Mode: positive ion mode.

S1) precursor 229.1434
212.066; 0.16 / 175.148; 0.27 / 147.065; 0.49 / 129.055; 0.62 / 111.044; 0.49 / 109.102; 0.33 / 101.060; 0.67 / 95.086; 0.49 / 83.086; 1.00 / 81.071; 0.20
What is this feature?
Ion C12H21O4+, likely [M+H]+ of C12H20O4; structure open. Eluted at 246 s.
Assigned peaks: 147.065: C6H11O4+ (C6H10 lost) | 129.055: C6H9O3+ (C6H12O lost) | 111.044: C6H7O2+ (C6H14O2 lost) | 109.102: C8H13+ (C4H8O4 lost) | 101.060: C5H9O2+ (C7H12O2 lost) | 95.086: C7H11+ (C5H10O4 lost) | 83.086: C6H11+ (C6H10O4 lost) | 81.071: C6H9+ (C6H12O4 lost)
Ranked candidates for C12H20O4 [M+H]+: 1,8-dioxacyclotetradecane-2,7-dione, O=C1CCCCC(=O)OCCCCCCO1 0.10 | 2-pentyl-1,3-dioxonane-4,9-dione, CCCCCC1OC(=O)CCCCC(=O)O1 0.07 | not listed 0.83

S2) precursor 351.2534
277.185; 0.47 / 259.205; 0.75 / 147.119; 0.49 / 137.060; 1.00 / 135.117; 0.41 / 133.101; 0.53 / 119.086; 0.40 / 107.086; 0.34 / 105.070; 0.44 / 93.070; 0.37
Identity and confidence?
Composition C21H35O4+; not identified further. Eluted at 243 s.
Assigned peaks: 259.205: C18H27O+ (C3H8O3 lost) | 137.060: C8H9O2+ | 135.117: C10H15+ | 133.101: C10H13+ | 119.086: C9H11+ | 107.086: C8H11+ | 105.070: C8H9+ | 93.070: C7H9+

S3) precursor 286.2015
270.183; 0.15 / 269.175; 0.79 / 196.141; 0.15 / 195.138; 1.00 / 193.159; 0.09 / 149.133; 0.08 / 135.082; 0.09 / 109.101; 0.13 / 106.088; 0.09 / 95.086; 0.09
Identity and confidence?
Ion C15H28NO4+, likely [M+NH4]+ of C15H24O4; structure open. Eluted at 300 s.
Assigned peaks: 269.175: C15H25O4+ (NH3 lost) | 195.138: C12H19O2+ (C3H9NO2 lost) | 193.159: C13H21O+ (C2H7NO3 lost) | 149.133: C11H17+ (C4H11NO4 lost) | 109.101: C8H13+ (C7H15NO4 lost) | 95.086: C7H11+ (C8H17NO4 lost)

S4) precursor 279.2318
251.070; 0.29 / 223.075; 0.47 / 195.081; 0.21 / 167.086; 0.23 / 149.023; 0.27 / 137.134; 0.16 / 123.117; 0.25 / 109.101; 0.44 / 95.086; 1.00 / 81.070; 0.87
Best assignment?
Composition C18H31O2+; not identified further. Eluted at 315 s.
Assigned peaks: 109.101: C8H13+ (C10H18O2 lost) | 95.086: C7H11+ (C11H20O2 lost) | 81.070: C6H9+ (C12H22O2 lost)

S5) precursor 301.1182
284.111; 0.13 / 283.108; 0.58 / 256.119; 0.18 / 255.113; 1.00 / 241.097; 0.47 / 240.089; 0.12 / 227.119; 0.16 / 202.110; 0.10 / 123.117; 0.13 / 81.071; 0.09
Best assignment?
Ion C16H17N2O4+, likely [M+H]+ of C16H16N2O4; structure open. Eluted at 188 s.
Assigned peaks: 283.108: C16H15N2O3+ (H2O lost) | 255.113: C15H15N2O2+ (CH2O2 lost) | 241.097: C14H13N2O2+ (C2H4O2 lost) | 240.089: C14H12N2O2+• | 227.119: C14H15N2O+ (C2H2O3 lost) | 202.110: C12H14N2O+• | 81.071: C6H9+
Ranked candidates for C16H16N2O4 [M+H]+: C=CC1=C(C)C(=CC2=C(C)C(=CCC(=O)O)C(=O)N2)NC1=O (in silico) 0.05 | C=CC1=C(C)C(=O)NC1=CC1=C(C)C(=CCC(=O)O)C(=O)N1 (in silico) 0.05 | not listed 0.90

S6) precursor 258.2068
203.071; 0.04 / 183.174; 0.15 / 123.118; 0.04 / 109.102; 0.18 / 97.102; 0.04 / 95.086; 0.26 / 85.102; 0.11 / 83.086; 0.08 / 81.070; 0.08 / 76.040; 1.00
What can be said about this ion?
Level 3: C14H27NO3 | [M+H]+ | N-Lauroylglycine or isomer | CCCCCCCCCCCC(=O)NCC(=O)O Chain, branch and double-bond positions are not determined. (Carboxylic acids and derivatives). Eluted at 302 s.
Assigned peaks: 183.174: C12H23O+ (C2H5NO2 lost) | 109.102: C8H13+ (C6H15NO3 lost) | 97.102: C7H13+ (C7H15NO3 lost) | 95.086: C7H11+ (C7H17NO3 lost) | 85.102: C6H13+ (C8H15NO3 lost) | 83.086: C6H11+ (C8H17NO3 lost) | 81.070: C6H9+ (C8H19NO3 lost) | 76.040: C2H6NO2+ (C12H22O lost)

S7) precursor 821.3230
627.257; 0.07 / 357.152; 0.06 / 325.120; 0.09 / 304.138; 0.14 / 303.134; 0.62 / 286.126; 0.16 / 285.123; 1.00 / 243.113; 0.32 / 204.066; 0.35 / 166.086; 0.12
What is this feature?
Ion C41H49N4O14+, likely [M+H]+ of C41H48N4O14; structure open. Class: Tetrapyrroles and derivatives. Eluted at 187 s.
Assigned peaks: 627.257: C32H39N2O11+ (C9H10N2O3 lost) | 357.152: C12H25N2O10+ | 325.120: C18H17N2O4+ | 303.134: C16H19N2O4+ | 285.123: C16H17N2O3+ | 243.113: C14H15N2O2+ | 204.066: C11H10NO3+ | 166.086: C9H12NO2+
Ranked candidates: COC(=O)C1C(=O)c2c([nH]c(Cc3[nH]c(C=O)c(C)c3CCOC3OC(CO)C(O)C(O)C3O)c2C)C1c1[nH]c(C=C2NC(=O)C(C3CO3)=C2C)c(C)c1CCC(=O)O as [M+H]+ (in silico) 0.10 | Ep-PxB-2, COC(=O)C1C(=O)c2c([nH]c(Cc3[nH]c(C=O)c(C)c3CCOC3OC(CO)C(O)C(O)C3O)c2C)C1c1[nH]c(C=C2NC(=O)C(C(O)CO)=C2C)c(C)c1CCC(=O)O as [M+H-H2O]+ 0.04 | COC(=O)C1C(=O)c2c([nH]c(Cc3[nH]c(C=O)c(C)c3CCOC3OC(CO)C=C(O)C3O)c2C)C1c1[nH]c(C=C2NC(=O)C(C(O)CO)=C2C)c(C)c1CCC(=O)O as [M+H]+ (in silico) 0.03 | not listed 0.83

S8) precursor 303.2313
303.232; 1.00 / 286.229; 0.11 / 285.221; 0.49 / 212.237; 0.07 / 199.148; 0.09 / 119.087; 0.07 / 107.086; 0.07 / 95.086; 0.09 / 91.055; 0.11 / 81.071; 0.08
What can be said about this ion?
Composition C20H31O2+; not identified further. Eluted at 322 s.
Assigned peaks: 303.232: precursor | 286.229: C20H30O+• | 285.221: C20H29O+ (H2O lost) | 199.148: C15H19+ (C5H12O2 lost) | 107.086: C8H11+ (C12H20O2 lost) | 95.086: C7H11+ | 91.055: C7H7+ | 81.071: C6H9+

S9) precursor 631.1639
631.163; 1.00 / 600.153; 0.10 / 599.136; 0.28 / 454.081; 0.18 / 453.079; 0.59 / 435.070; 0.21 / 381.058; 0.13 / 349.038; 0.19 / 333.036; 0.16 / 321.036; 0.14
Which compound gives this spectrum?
Ion C28H32NaO15+, likely [M+Na]+ of C28H32O15; structure open. Eluted at 183 s.
Assigned peaks: 631.163: precursor | 599.136: C27H28NaO14+ (CH4O lost) | 453.079: C21H18NaO10+ (C7H14O5 lost) | 435.070: C21H16NaO9+ (C7H16O6 lost) | 381.058: C18H14NaO8+ | 349.038: C10H14NaO12+

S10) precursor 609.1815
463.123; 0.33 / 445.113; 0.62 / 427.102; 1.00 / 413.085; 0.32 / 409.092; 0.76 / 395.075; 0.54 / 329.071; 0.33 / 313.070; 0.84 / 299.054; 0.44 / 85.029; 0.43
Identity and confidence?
Ion C28H33O15+, likely [M+H]+ of C28H32O15; structure open. Eluted at 189 s.
Assigned peaks: 463.123: C22H23O11+ (C6H10O4 lost) | 445.113: C22H21O10+ (C6H12O5 lost) | 427.102: C22H19O9+ (C6H14O6 lost) | 329.071: C10H17O12+ | 313.070: C17H13O6+ | 299.054: C16H11O6+ | 85.029: C4H5O2+

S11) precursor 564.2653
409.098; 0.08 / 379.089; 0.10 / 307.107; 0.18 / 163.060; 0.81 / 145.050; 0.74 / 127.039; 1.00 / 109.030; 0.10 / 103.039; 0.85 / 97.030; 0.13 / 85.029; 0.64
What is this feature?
Ion C25H42NO13+, likely [M+NH4]+ of C25H38O13; structure open. Eluted at 171 s.
Assigned peaks: 409.098: C15H21O13+ (C10H21N lost) | 379.089: C14H19O12+ (C11H23NO lost) | 307.107: C15H17NO6+• | 163.060: C6H11O5+ | 145.050: C6H9O4+ | 127.039: C6H7O3+ | 103.039: C4H7O3+ | 85.029: C4H5O2+

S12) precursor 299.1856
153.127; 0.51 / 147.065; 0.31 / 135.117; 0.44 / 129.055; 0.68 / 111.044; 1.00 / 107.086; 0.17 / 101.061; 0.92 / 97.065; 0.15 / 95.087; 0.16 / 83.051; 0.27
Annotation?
Composition C16H27O5+; not identified further. Eluted at 257 s.
Assigned peaks: 153.127: C10H17O+ (C6H10O4 lost) | 147.065: C6H11O4+ (C10H16O lost) | 135.117: C10H15+ (C6H12O5 lost) | 129.055: C6H9O3+ (C10H18O2 lost) | 111.044: C6H7O2+ (C10H20O3 lost) | 107.086: C8H11+ (C8H16O5 lost) | 97.065: C6H9O+

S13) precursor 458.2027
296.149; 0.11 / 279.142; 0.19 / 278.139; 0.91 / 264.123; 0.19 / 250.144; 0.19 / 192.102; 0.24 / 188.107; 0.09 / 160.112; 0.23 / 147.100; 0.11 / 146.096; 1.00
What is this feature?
Ion C21H32NO10+, likely [M+H]+ of C21H31NO10; structure open. Eluted at 166 s.
Assigned peaks: 296.149: C15H22NO5+ (C6H10O5 lost) | 278.139: C15H20NO4+ (C6H12O6 lost) | 264.123: C14H18NO4+ (C7H14O6 lost) | 250.144: C14H20NO3+ | 192.102: C11H14NO2+ | 188.107: C12H14NO+ | 160.112: C11H14N+ | 146.096: C10H12N+

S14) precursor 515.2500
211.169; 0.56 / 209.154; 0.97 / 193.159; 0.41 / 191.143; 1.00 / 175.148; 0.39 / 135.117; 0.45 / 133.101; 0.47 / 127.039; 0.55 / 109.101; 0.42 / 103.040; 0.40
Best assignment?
Ion C25H39O11+, likely [M+H]+ of C25H38O11; structure open. Class: Saccharolipids. Eluted at 180 s.
Assigned peaks: 211.169: C13H23O2+ | 209.154: C13H21O2+ | 193.159: C13H21O+ | 191.143: C13H19O+ | 175.148: C13H19+ | 135.117: C10H15+ | 133.101: C10H13+ | 127.039: C6H7O3+ | 109.101: C8H13+
Ranked candidates for C25H38O11 [M+H]+: CC1=CC(=O)CC(C)(C)C1C=CC(C)OC1OC(CO)C(O)C(OC(=O)CC(C)(O)CC(=O)O)C1O (in silico) 0.08 | CC1=CC(=O)CC(C)(C)C1C=CC(C)OC1OC(COC(=O)CC(C)(O)CC(=O)O)C(O)C(O)C1O (in silico) 0.07 | not listed 0.85

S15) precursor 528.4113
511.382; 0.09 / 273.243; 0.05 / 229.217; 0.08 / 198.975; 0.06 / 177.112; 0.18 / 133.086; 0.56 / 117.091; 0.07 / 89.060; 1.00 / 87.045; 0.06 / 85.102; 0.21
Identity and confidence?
Ion C26H58NO9+, likely [M+NH4]+ of C26H54O9; structure open. Class: Organooxygen compounds. Eluted at 314 s.
Assigned peaks: 273.243: C16H33O3+ | 229.217: C14H29O2+ | 177.112: C8H17O4+ | 133.086: C6H13O3+ | 117.091: C6H13O2+ | 89.060: C4H9O2+ | 87.045: C4H7O2+ | 85.102: C6H13+
Ranked candidates for C26H54O9 [M+NH4]+: CCCCCCCCCCOCCOCCOCCOCCOCCOCCOCCOCCO 0.46 | CC(C)CCCCCCCOCCOCCOCCOCCOCCOCCOCCOCCO 0.05 | not listed 0.49

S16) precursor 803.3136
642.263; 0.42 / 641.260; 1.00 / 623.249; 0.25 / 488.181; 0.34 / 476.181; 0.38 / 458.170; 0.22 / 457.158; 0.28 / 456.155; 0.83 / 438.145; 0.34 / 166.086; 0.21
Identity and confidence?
Ion C41H47N4O13+, likely [M+H]+ of C41H46N4O13; structure open. Class: Tetrapyrroles and derivatives. Eluted at 245 s.
Assigned peaks: 456.155: C26H22N3O5+ | 438.145: C26H20N3O4+ | 166.086: C9H12NO2+

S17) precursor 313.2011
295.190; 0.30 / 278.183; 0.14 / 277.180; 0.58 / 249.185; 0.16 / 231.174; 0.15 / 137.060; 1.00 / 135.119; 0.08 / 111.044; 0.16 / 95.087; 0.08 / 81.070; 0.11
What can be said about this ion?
Ion C17H29O5+, likely [M+H]+ of C17H28O5; structure open. Eluted at 267 s.
Assigned peaks: 295.190: C17H27O4+ (H2O lost) | 277.180: C17H25O3+ (2 H2O lost) | 249.185: C16H25O2+ (CH2O2 + H2O lost) | 231.174: C16H23O+ (CH6O4 lost) | 137.060: C8H9O2+ (C9H20O3 lost) | 111.044: C6H7O2+ | 81.070: C6H9+
Ranked candidates for C17H28O5 [M+H]+: 11-(2-hydroxy-3,4-dimethyl-5-oxofuran-2-yl)undecanoic acid, CC1=C(C)C(O)(CCCCCCCCCCC(=O)O)OC1=O 0.46 | not listed 0.54

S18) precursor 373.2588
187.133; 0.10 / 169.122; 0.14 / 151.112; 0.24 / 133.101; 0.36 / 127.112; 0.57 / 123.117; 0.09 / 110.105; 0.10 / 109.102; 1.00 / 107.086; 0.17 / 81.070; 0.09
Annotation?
Composition C20H37O6+; not identified further. Eluted at 281 s.
Assigned peaks: 187.133: C10H19O3+ (C10H18O3 lost) | 169.122: C10H17O2+ | 151.112: C10H15O+ | 133.101: C10H13+ | 127.112: C8H15O+ | 109.102: C8H13+ | 107.086: C8H11+ | 81.070: C6H9+
Ranked candidates: verbalactone, CCCCCC1CC(O)CC(=O)OC(CCCCC)CC(O)CC(=O)O1 as [M+H]+ 0.09 | 4-Hydroxy-10-methyl-2-oxecanone, CC1CCCCCC(O)CC(=O)O1 as [2M+H]+ 0.04 | 4-hydroxy-6-(3-methylbutyl)oxan-2-one, CC(C)CCC1CC(O)CC(=O)O1 as [2M+H]+ 0.04 | 4-hydroxy-6-pentyloxan-2-one, CCCCCC1CC(O)CC(=O)O1 as [2M+H]+ 0.03 | not listed 0.80

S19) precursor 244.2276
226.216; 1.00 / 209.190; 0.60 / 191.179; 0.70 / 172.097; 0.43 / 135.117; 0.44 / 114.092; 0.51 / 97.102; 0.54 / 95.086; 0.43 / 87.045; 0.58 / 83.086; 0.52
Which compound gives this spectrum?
Composition C14H30NO2+; not identified further. Eluted at 278 s.
Assigned peaks: 226.216: C14H28NO+ (H2O lost) | 209.190: C14H25O+ (H2O + NH3 lost) | 191.179: C14H23+ (2 H2O + NH3 lost) | 114.092: C6H12NO+ (C8H18O lost) | 97.102: C7H13+ (C7H17NO2 lost) | 95.086: C7H11+ (C7H19NO2 lost) | 87.045: C4H7O2+ (C10H23N lost) | 83.086: C6H11+ (C8H19NO2 lost)

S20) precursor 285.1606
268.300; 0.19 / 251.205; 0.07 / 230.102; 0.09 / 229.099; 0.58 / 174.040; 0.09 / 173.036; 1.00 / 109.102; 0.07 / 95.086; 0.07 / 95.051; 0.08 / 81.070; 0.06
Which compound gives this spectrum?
Ion C15H26O3P+, likely [M+H]+ of C15H25O3P; structure open. Class: Benzene and substituted derivatives. Eluted at 318 s.
Assigned peaks: 229.099: C11H18O3P+ (C4H8 lost) | 173.036: C7H10O3P+ (C8H16 lost) | 109.102: C8H13+ (C7H13O3P lost) | 95.086: C7H11+ (C8H15O3P lost) | 81.070: C6H9+
Ranked candidates for C15H25O3P [M+H]+: (2,4-ditert-butylphenoxy)-methylphosphinic acid, CC(C)(C)c1ccc(OP(C)(=O)O)c(C(C)(C)C)c1 0.32 | (2,4-ditert-butylphenyl) methyl hydrogen phosphite, COP(O)Oc1ccc(C(C)(C)C)cc1C(C)(C)C 0.18 | not listed 0.50

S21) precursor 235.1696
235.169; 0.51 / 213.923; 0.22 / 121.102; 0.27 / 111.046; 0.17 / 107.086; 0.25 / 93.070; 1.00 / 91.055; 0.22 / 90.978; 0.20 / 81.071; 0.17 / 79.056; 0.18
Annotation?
Composition C15H23O2+; not identified further. Eluted at 251 s.
Assigned peaks: 235.169: precursor | 107.086: C8H11+ (C7H12O2 lost) | 93.070: C7H9+ (C8H14O2 lost) | 91.055: C7H7+ (C8H16O2 lost)

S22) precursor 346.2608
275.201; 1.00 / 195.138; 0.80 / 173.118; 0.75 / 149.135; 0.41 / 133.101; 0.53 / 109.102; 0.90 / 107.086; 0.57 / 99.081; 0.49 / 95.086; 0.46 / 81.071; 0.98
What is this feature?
Composition C18H36NO5+; not identified further. Eluted at 217 s.
Assigned peaks: 275.201: C18H27O2+ (H9NO3 lost) | 173.118: C9H17O3+ (C9H19NO2 lost) | 133.101: C10H13+ | 109.102: C8H13+ | 107.086: C8H11+ | 99.081: C6H11O+ | 95.086: C7H11+ | 81.071: C6H9+

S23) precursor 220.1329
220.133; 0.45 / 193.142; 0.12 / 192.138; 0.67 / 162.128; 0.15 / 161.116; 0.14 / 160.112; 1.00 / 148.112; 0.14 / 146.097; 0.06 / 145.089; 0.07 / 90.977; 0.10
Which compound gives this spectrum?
Composition C13H18NO2+; not identified further. Eluted at 238 s.
Assigned peaks: 220.133: precursor | 192.138: C12H18NO+ (CO lost) | 162.128: C11H16N+ (C2H2O2 lost) | 160.112: C11H14N+ (C2H4O2 lost) | 148.112: C10H14N+ (C3H4O2 lost) | 146.097: C10H12N+ (C3H6O2 lost)

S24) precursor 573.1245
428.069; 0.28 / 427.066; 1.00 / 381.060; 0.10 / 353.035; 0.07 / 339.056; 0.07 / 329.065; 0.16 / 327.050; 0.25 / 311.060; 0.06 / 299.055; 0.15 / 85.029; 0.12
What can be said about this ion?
Ion C27H25O14+, likely [M+H]+ of C27H24O14; structure open. Class: Flavonoids. Eluted at 199 s.
Assigned peaks: 427.066: C21H15O10+ (C6H10O4 lost) | 381.060: C20H13O8+ (C7H12O6 lost) | 353.035: C11H13O13+ | 339.056: C11H15O12+ | 327.050: C17H11O7+ | 299.055: C16H11O6+ | 85.029: C4H5O2+

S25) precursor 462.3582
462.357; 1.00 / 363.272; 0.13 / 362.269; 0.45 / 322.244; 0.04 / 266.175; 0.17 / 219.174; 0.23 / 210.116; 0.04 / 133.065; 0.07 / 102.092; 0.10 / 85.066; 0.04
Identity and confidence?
Ion C28H48NO4+, likely [M+H]+ of C28H47NO4; structure open. Eluted at 270 s.
Assigned peaks: 462.357: precursor | 362.269: C22H36NO3+ (C6H12O lost) | 266.175: C15H24NO3+ (C13H24O lost) | 219.174: C15H23O+ | 133.065: C9H9O+ | 102.092: C5H12NO+
Ranked candidates for C28H47NO4 [M+H]+: CC(C)(C)c1cc(CCC(=O)OCCN2C(C)(C)CC(O)CC2(C)C)cc(C(C)(C)C)c1O (in silico) 0.18 | CC(C)(C)c1cc(CCC(=O)OC2CC(C)(C)N(CCO)C(C)(C)C2)cc(C(C)(C)C)c1O 0.06 | CCCCc1cc(CCC(=O)OCCN2C(C)(C)CC(O)CC2(C)C)cc(CCCC)c1O 0.05 | not listed 0.71

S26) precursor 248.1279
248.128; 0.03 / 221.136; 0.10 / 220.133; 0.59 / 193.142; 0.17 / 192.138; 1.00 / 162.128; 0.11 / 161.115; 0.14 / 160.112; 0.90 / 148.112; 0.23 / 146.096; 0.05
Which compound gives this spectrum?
Composition C14H18NO3+; not identified further. Eluted at 238 s.
Assigned peaks: 248.128: precursor | 220.133: C13H18NO2+ (CO lost) | 192.138: C12H18NO+ (C2O2 lost) | 162.128: C11H16N+ (C3H2O3 lost) | 160.112: C11H14N+ (C3H4O3 lost) | 148.112: C10H14N+ (C4H4O3 lost) | 146.096: C10H12N+ (C4H6O3 lost)

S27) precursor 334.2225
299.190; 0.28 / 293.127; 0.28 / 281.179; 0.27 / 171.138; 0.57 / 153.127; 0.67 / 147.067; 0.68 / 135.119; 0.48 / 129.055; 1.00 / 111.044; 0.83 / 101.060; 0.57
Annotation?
Ion C16H32NO6+, likely [M+NH4]+ of C16H28O6; structure open. Eluted at 259 s.
Assigned peaks: 171.138: C10H19O2+ (C6H13NO4 lost) | 153.127: C10H17O+ (C6H15NO5 lost) | 129.055: C6H9O3+ | 111.044: C6H7O2+ | 101.060: C5H9O2+
Ranked candidates for C16H28O6 [M+NH4]+: O=C(O)CCCCCCCCCOC(=O)CCCCC(=O)O (in silico) 0.17 | not listed 0.83

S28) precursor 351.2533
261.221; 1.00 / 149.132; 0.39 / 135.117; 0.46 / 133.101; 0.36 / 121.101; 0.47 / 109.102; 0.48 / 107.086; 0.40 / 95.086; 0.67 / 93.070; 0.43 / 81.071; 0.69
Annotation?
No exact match. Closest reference: MG 18:3 ([M+H]+ 353.2686), shifted by -2.0157 (-H2). (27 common, 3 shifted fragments) Likely C21H34O4, observed as [M+H]+. Most simply two fewer hydrogens (one more ring or double bond), position undetermined. Treat the relationship as a lead only. Eluted at 288 s.
Assigned peaks: 261.221: C18H29O+ (C3H6O3 lost) | 149.132: C11H17+ | 135.117: C10H15+ | 133.101: C10H13+ | 109.102: C8H13+ | 107.086: C8H11+ | 95.086: C7H11+ | 93.070: C7H9+ | 81.071: C6H9+

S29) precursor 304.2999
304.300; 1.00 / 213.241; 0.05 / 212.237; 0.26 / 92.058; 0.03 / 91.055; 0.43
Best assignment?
Composition C21H38N+; not identified further. Class: Benzene and substituted derivatives. Eluted at 312 s.
Assigned peaks: 304.300: precursor | 212.237: C14H30N+ (C7H8 lost) | 91.055: C7H7+

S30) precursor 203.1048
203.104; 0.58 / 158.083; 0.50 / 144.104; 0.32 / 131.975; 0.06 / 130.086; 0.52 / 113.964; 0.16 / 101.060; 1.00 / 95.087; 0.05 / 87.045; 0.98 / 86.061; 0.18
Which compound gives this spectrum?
Composition C11H16NaO2+; not identified further. This ion alone may not settle the call. Eluted at 233 s.
Assigned peaks: 203.104: precursor | 101.060: C5H9O2+ (C6H7Na lost) | 95.087: C7H11+ (C4H5NaO2 lost) | 87.045: C4H7O2+ (C7H9Na lost)

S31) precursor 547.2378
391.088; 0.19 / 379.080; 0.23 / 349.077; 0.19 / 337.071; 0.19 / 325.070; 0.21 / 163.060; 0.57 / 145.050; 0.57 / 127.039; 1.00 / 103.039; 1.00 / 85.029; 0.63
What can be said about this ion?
Composition C25H39O13+; not identified further. Eluted at 171 s.
Assigned peaks: 391.088: C15H19O12+ (C10H20O lost) | 349.077: C13H17O11+ (C12H22O2 lost) | 163.060: C6H11O5+ | 145.050: C6H9O4+ | 127.039: C6H7O3+ | 103.039: C4H7O3+ | 85.029: C4H5O2+

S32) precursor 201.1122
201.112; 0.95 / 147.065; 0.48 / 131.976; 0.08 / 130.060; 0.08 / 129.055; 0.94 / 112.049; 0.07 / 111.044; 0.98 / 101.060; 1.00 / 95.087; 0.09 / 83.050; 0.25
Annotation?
Composition C10H17O4+; not identified further. Eluted at 193 s.
Assigned peaks: 201.112: precursor | 147.065: C6H11O4+ (C4H6 lost) | 129.055: C6H9O3+ (C4H8O lost) | 111.044: C6H7O2+ (C4H10O2 lost) | 101.060: C5H9O2+ (C5H8O2 lost) | 83.050: C5H7O+ (C5H10O3 lost)

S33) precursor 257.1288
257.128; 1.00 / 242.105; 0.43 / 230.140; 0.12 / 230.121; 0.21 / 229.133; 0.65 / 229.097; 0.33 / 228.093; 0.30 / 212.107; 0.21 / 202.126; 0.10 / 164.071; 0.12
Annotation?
Composition C15H17N2O2+; not identified further. Eluted at 198 s.
Assigned peaks: 257.128: precursor | 242.105: C14H14N2O2+• | 229.133: C14H17N2O+ (CO lost) | 229.097: C13H13N2O2+ (C2H4 lost) | 212.107: C14H14NO+ (CH3NO lost) | 164.071: C9H10NO2+ (C6H7N lost)

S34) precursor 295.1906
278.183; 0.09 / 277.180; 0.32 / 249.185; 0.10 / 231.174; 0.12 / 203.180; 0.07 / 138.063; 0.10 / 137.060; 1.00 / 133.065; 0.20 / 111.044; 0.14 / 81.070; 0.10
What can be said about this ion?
Composition C17H27O4+; not identified further. Eluted at 265 s.
Assigned peaks: 277.180: C17H25O3+ (H2O lost) | 249.185: C16H25O2+ (CH2O2 lost) | 231.174: C16H23O+ (CH2O2 + H2O lost) | 203.180: C15H23+ (C2H4O4 lost) | 137.060: C8H9O2+ (C9H18O2 lost) | 133.065: C9H9O+ (C8H18O3 lost) | 111.044: C6H7O2+ (C11H20O2 lost) | 81.070: C6H9+

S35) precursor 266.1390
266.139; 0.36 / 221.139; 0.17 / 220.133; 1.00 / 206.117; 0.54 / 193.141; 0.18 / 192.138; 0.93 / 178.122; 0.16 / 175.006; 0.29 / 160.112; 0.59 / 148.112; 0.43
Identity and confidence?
C14H19NO4, [M+H]+: COCC(=O)N(c1c(C)cccc1C)C(C)C(=O)O or an isomer (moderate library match). Eluted at 205 s.
Assigned peaks: 266.139: precursor | 220.133: C13H18NO2+ (CH2O2 lost) | 206.117: C12H16NO2+ (C2H4O2 lost) | 192.138: C12H18NO+ (C2H2O3 lost) | 178.122: C11H16NO+ (C3H4O3 lost) | 160.112: C11H14N+ (C3H6O4 lost) | 148.112: C10H14N+ (C4H6O4 lost)

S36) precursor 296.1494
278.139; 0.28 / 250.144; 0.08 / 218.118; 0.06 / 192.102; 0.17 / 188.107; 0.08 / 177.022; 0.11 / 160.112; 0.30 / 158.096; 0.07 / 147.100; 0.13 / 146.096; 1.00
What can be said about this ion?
Composition C15H22NO5+; not identified further. Class: Carboxylic acids and derivatives. Eluted at 182 s.
Assigned peaks: 278.139: C15H20NO4+ (H2O lost) | 250.144: C14H20NO3+ (CH2O2 lost) | 218.118: C13H16NO2+ (C2H6O3 lost) | 192.102: C11H14NO2+ (C4H8O3 lost) | 188.107: C12H14NO+ (C3H8O4 lost) | 160.112: C11H14N+ (C4H8O5 lost) | 158.096: C11H12N+ (C4H10O5 lost) | 146.096: C10H12N+ (C5H10O5 lost)

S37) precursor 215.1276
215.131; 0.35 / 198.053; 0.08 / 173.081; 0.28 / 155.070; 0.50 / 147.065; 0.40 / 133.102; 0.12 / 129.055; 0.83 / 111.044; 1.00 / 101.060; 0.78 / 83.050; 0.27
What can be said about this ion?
Ion C11H19O4+, likely [M+H]+ of C11H18O4; structure open. Eluted at 224 s.
Assigned peaks: 215.131: precursor | 173.081: C8H13O4+ (C3H6 lost) | 155.070: C8H11O3+ (C3H8O lost) | 147.065: C6H11O4+ (C5H8 lost) | 133.102: C10H13+ (CH6O4 lost) | 129.055: C6H9O3+ (C5H10O lost) | 111.044: C6H7O2+ (C5H12O2 lost) | 101.060: C5H9O2+ (C6H10O2 lost) | 83.050: C5H7O+ (C6H12O3 lost)

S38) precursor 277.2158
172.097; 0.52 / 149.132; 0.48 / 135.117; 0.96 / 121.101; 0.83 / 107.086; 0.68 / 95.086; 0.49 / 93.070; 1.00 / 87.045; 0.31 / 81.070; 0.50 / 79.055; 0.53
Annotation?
Not annotated. Eluted at 304 s.

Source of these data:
Species: Zea mays
MS platform: Q-Exactive
This injection: health: healthy; method: Q-Exactive LC-MS/MS
Dataset: 3D-Maize I
